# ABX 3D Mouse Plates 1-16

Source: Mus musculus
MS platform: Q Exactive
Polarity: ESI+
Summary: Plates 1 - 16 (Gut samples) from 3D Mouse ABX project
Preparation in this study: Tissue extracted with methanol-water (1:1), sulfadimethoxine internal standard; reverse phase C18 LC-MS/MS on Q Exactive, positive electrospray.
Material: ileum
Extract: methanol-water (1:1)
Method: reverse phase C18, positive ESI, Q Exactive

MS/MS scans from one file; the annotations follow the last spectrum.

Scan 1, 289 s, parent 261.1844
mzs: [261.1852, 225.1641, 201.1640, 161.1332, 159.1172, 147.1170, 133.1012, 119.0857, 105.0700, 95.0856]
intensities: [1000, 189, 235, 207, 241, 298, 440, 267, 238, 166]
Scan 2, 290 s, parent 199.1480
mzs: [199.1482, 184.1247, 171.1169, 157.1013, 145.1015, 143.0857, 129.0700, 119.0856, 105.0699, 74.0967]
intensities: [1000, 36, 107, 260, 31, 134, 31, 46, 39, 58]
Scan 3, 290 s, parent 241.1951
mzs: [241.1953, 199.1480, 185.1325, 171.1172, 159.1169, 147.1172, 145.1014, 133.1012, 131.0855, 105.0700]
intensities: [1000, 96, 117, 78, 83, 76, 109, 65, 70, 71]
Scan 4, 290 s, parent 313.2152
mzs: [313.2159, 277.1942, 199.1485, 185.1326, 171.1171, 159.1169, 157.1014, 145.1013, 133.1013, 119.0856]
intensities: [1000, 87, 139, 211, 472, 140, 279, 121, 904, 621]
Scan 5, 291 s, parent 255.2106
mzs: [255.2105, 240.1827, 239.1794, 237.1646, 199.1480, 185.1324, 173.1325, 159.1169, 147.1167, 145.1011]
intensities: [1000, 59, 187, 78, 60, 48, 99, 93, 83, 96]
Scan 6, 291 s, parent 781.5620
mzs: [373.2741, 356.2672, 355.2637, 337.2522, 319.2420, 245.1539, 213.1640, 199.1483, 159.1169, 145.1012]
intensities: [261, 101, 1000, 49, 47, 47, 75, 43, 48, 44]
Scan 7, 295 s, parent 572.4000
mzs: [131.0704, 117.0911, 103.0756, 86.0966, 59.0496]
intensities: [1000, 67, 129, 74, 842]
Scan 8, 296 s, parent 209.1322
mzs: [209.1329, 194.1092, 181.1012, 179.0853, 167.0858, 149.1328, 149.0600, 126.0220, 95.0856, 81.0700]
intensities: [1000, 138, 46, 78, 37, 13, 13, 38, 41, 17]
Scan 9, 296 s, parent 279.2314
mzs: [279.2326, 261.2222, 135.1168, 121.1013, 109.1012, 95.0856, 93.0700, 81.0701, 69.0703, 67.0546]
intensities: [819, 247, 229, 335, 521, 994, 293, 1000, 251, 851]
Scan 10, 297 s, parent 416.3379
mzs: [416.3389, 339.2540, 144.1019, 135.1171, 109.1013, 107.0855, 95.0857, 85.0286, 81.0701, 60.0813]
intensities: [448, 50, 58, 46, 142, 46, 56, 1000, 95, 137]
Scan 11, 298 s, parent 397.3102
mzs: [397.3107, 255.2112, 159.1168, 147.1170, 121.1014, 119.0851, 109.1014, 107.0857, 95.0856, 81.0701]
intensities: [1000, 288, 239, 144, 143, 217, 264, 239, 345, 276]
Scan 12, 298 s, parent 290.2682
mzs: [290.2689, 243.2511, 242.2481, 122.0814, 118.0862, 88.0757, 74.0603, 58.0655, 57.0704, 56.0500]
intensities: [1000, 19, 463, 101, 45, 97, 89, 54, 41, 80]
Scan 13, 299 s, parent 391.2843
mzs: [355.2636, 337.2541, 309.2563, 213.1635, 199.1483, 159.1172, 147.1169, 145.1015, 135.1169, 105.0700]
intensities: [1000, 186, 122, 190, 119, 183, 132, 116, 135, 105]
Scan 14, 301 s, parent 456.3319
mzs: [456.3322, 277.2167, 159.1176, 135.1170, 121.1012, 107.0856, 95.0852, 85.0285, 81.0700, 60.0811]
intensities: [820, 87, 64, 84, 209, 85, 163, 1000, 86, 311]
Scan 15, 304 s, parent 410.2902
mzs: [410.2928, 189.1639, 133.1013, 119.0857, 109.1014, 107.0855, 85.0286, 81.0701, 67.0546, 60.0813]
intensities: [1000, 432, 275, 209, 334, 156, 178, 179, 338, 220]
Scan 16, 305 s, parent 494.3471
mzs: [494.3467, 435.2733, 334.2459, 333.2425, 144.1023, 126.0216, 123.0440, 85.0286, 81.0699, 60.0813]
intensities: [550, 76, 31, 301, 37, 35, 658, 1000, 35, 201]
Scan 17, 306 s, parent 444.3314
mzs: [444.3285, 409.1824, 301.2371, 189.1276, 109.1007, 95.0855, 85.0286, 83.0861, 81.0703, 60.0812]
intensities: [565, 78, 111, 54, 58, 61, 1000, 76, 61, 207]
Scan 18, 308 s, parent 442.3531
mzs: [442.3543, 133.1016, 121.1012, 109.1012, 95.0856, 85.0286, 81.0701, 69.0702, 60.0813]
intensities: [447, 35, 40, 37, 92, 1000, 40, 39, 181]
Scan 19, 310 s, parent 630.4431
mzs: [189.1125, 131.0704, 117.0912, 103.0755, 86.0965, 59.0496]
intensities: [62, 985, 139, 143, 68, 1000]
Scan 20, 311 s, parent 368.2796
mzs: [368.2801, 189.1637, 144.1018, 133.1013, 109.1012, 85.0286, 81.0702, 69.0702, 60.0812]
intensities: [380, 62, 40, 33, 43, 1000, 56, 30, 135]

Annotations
1 (261.1844): Composition C17H25O2+; not identified further.
Peak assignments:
  261.1852 = C17H25O2+ (precursor)
  225.1641 = C17H21+
  201.1640 = C15H21+
  161.1332 = C12H17+
  159.1172 = C12H15+
  147.1170 = C11H15+
  133.1012 = C10H13+
  119.0857 = C9H11+
  105.0700 = C8H9+
  95.0856 = C7H11+
2 (199.1480): Composition C15H19+; not identified further.
Peak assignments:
  199.1482 = C15H19+ (precursor)
  184.1247 = C14H16+•
  171.1169 = C13H15+
  157.1013 = C12H13+
  145.1015 = C11H13+
  143.0857 = C11H11+
  129.0700 = C10H9+
  119.0856 = C9H11+
  105.0699 = C8H9+
3 (241.1951): Ion C18H25+, likely [M+H-2H2O]+ of C18H28O2; structure open.
Peak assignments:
  241.1953 = C18H25+ (precursor)
  199.1480 = C15H19+
  185.1325 = C14H17+
  171.1172 = C13H15+
  159.1169 = C12H15+
  147.1172 = C11H15+
  145.1014 = C11H13+
  133.1012 = C10H13+
  131.0855 = C10H11+
  105.0700 = C8H9+
Ranked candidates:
  19 norandrosterone, CC12CCC3C4CCC(O)CC4CCC3C1CCC2=O as [M+H-2H2O]+ 0.26
  CC1=C2CCC3C4=C(CCC3C2CC1)CC(O)CC4 as [M+H-H2O]+ 0.08
  CC12CCC3C4=C(CCCC4)CCC3C1CCC2=O as [M+H-H2O]+ 0.03
  other 0.63
4 (313.2152): Best ion formula, uncertain: C21H29O2+.
Peak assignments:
  313.2159 = C21H29O2+ (precursor)
  277.1942 = C21H25+
  199.1485 = C15H19+
  185.1326 = C14H17+
  171.1171 = C13H15+
  159.1169 = C12H15+
  157.1014 = C12H13+
  145.1013 = C11H13+
  133.1013 = C10H13+
  119.0856 = C9H11+
5 (255.2106): Composition C19H27+; not identified further.
Peak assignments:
  255.2105 = C19H27+ (precursor)
  239.1794 = C18H23+
  199.1480 = C15H19+
  185.1324 = C14H17+
  173.1325 = C13H17+
  159.1169 = C12H15+
  147.1167 = C11H15+
  145.1011 = C11H13+
Ranked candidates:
  Androsterone, CC12CCC3C(CCC4CC(O)CCC43C)C1CCC2=O as [M+H-2H2O]+ 0.17
  CC12CCCC1C1=CC=C3C=CCCC3(C)C1CC2 as [M+H]+ 0.16
  other 0.67
6 (781.5620): Composition C48H77O8+; not identified further.
Peak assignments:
  373.2741 = C24H37O3+
  355.2637 = C24H35O2+
  337.2522 = C24H33O+
  319.2420 = C24H31+
  245.1539 = C16H21O2+
  213.1640 = C16H21+
  199.1483 = C15H19+
  159.1169 = C12H15+
  145.1012 = C11H13+
Ranked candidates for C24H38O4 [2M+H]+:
  Apocholic acid, CC(CCC(=O)O)C1CCC2=C3CCC4CC(O)CCC4(C)C3CC(O)C21C 0.30
  7alpha,12alpha-Dihydroxy-5beta-chol-3-en-24-oic Acid, CC(CCC(=O)O)C1CCC2C3C(O)CC4C=CCCC4(C)C3CC(O)C12C 0.04
  other 0.66
7 (572.4000): Ion C27H58NO11+, likely [M+NH4]+ of C27H54O11; structure open.
Peak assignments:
  131.0704 = C6H11O3+
  117.0911 = C6H13O2+
  103.0756 = C5H11O2+
  59.0496 = C3H7O+
Ranked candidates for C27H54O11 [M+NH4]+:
  CC(O)COC(C)COC(C)COC(C)COC(C)COC(C)COC(C)COC(C)COC(C)C(=O)O (in silico) 0.10
  CC(O)COC(C)COC(C)COC(C)C(=O)OC(C)COC(C)COC(C)COC(C)COC(C)CO 0.08
  CC(O)COC(C)COC(C)COC(C)COC(C)COC(C)COC(C)COC(C)COCCC(=O)O 0.07
  other 0.75
8 (209.1322): Best ion formula, uncertain: C16H17+.
Peak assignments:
  209.1329 = C16H17+ (precursor)
  194.1092 = C15H14+•
  181.1012 = C14H13+
  179.0853 = C14H11+
  167.0858 = C13H11+
  95.0856 = C7H11+
  81.0700 = C6H9+
9 (279.2314): Composition C18H31O2+; not identified further.
Peak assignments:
  279.2326 = C18H31O2+ (precursor)
  261.2222 = C18H29O+
  135.1168 = C10H15+
  121.1013 = C9H13+
  109.1012 = C8H13+
  95.0856 = C7H11+
  93.0700 = C7H9+
  81.0701 = C6H9+
  69.0703 = C5H9+
  67.0546 = C5H7+
10 (416.3379): CAR 16:0;O, C23H45NO5, [M+H]+; acylcarnitine by its class-specific fragments.
Peak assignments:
  416.3389 = C23H46NO5+ (precursor)
  339.2540 = C20H35O4+
  144.1019 = C7H14NO2+
  135.1171 = C10H15+
  109.1013 = C8H13+
  107.0855 = C8H11+
  95.0857 = C7H11+
  85.0286 = C4H5O2+
  81.0701 = C6H9+
  60.0813 = C3H10N+
11 (397.3102): Composition C27H41O2+; not identified further.
Peak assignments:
  397.3107 = C27H41O2+ (precursor)
  255.2112 = C19H27+
  159.1168 = C12H15+
  147.1170 = C11H15+
  121.1014 = C9H13+
  119.0851 = C9H11+
  109.1014 = C8H13+
  107.0857 = C8H11+
  95.0856 = C7H11+
  81.0701 = C6H9+
Ranked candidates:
  3beta,7alpha-Dihydroxy-5-cholestenoate, CC(CCCC(C)C1CCC2C3C(O)C=C4CC(O)CCC4(C)C3CCC12C)C(=O)O as [M+H-2H2O]+ 0.22
  CC(CCCC(C)C1CCC2C3C=CC4=CC(O)CCC4(C)C3CCC12C)C(=O)O as [M+H-H2O]+ 0.04
  3beta,4beta-dihydroxycholest-5-en-26-oate, CC(CCCC(C)C1CCC2C3CC=C4C(O)C(O)CCC4(C)C3CCC12C)C(=O)O as [M+H-2H2O]+ 0.04
  other 0.70
12 (290.2682): Ion C16H36NO3+, likely [M+H]+ of C16H35NO3; structure open.
Peak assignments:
  290.2689 = C16H36NO3+ (precursor)
  242.2481 = C15H32NO+
  122.0814 = C4H12NO3+
  118.0862 = C5H12NO2+
  88.0757 = C4H10NO+
  74.0603 = C3H8NO+
  58.0655 = C3H8N+
  57.0704 = C4H9+
  56.0500 = C3H6N+
Ranked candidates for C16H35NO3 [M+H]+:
  N,N-bis(2-hydroxyethyl)dodecan-1-amine oxide, CCCCCCCCCCCC[N+]([O-])(CCO)CCO 0.49
  other 0.51
13 (391.2843): Putatively cholic acid (C24H40O5, [M+H-H2O]+): CC(CCC(=O)O)C1CCC2C3C(O)CC4CC(O)CCC4(C)C3CC(O)C12C Could also be Muricholic acid (CC(CCC(=O)O)C1CCC2C3C(O)C(O)C4CC(O)CCC4(C)C3CCC12C).
Peak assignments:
  355.2636 = C24H35O2+
  337.2541 = C24H33O+
  213.1635 = C16H21+
  199.1483 = C15H19+
  159.1172 = C12H15+
  147.1169 = C11H15+
  145.1015 = C11H13+
  135.1169 = C10H15+
  105.0700 = C8H9+
14 (456.3319): CAR 18:2;O2, C25H45NO6, [M+H]+; acylcarnitine by its class-specific fragments.
Peak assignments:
  456.3322 = C25H46NO6+ (precursor)
  277.2167 = C18H29O2+
  159.1176 = C12H15+
  135.1170 = C10H15+
  121.1012 = C9H13+
  107.0856 = C8H11+
  95.0852 = C7H11+
  85.0285 = C4H5O2+
  81.0700 = C6H9+
  60.0811 = C3H10N+
15 (410.2902): [M+H]+ of CAR 16:3;O, C23H39NO5 (rule-based lipid annotation).
Peak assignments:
  410.2928 = C23H40NO5+ (precursor)
  189.1639 = C14H21+
  133.1013 = C10H13+
  119.0857 = C9H11+
  109.1014 = C8H13+
  107.0855 = C8H11+
  85.0286 = C4H5O2+
  81.0701 = C6H9+
  67.0546 = C5H7+
  60.0813 = C3H10N+
16 (494.3471): acylcarnitine; CAR 21:4;O2; C28H47NO6; [M+H]+. The places of the oxygens and of any double bond are not determined.
Peak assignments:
  494.3467 = C28H48NO6+ (precursor)
  435.2733 = C25H39O6+
  333.2425 = C21H33O3+
  123.0440 = C7H7O2+
  85.0286 = C4H5O2+
  60.0813 = C3H10N+
17 (444.3314): [M+H]+ of CAR 17:1;O2, C24H45NO6 (rule-based lipid annotation).
Peak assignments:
  444.3285 = C24H46NO6+ (precursor)
  301.2371 = C17H33O4+
  189.1276 = C13H17O+
  109.1007 = C8H13+
  95.0855 = C7H11+
  85.0286 = C4H5O2+
  83.0861 = C6H11+
  81.0703 = C6H9+
  60.0812 = C3H10N+
18 (442.3531): Fragments are those of a acylcarnitine. Mass fits CAR 18:1;O, C25H47NO5, as [M+H]+. Only the carbons, unsaturation and extra oxygens of the chain are known.
Peak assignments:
  442.3543 = C25H48NO5+ (precursor)
  121.1012 = C9H13+
  95.0856 = C7H11+
  85.0286 = C4H5O2+
  81.0701 = C6H9+
  60.0813 = C3H10N+
19 (630.4431): Ion C30H64NO12+, likely [M+NH4]+ of C30H60O12; structure open.
Peak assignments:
  189.1125 = C9H17O4+
  131.0704 = C6H11O3+
  117.0912 = C6H13O2+
  103.0755 = C5H11O2+
  59.0496 = C3H7O+
Ranked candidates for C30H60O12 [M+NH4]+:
  CC(O)COC(C)COC(C)COC(C)COC(C)COC(C)COC(C)COC(C)COC(C)COC(C)C(=O)O (in silico) 0.11
  CC(O)COC(C)COC(C)COC(C)COC(C)COC(C)COC(C)COC(C)COC(C)COCCC(=O)O 0.04
  other 0.85
20 (368.2796): Composition C21H38NO4+; not identified further.
Peak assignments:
  368.2801 = C21H38NO4+ (precursor)
  189.1637 = C14H21+
  109.1012 = C8H13+
  85.0286 = C4H5O2+
  81.0702 = C6H9+
  60.0812 = C3H10N+
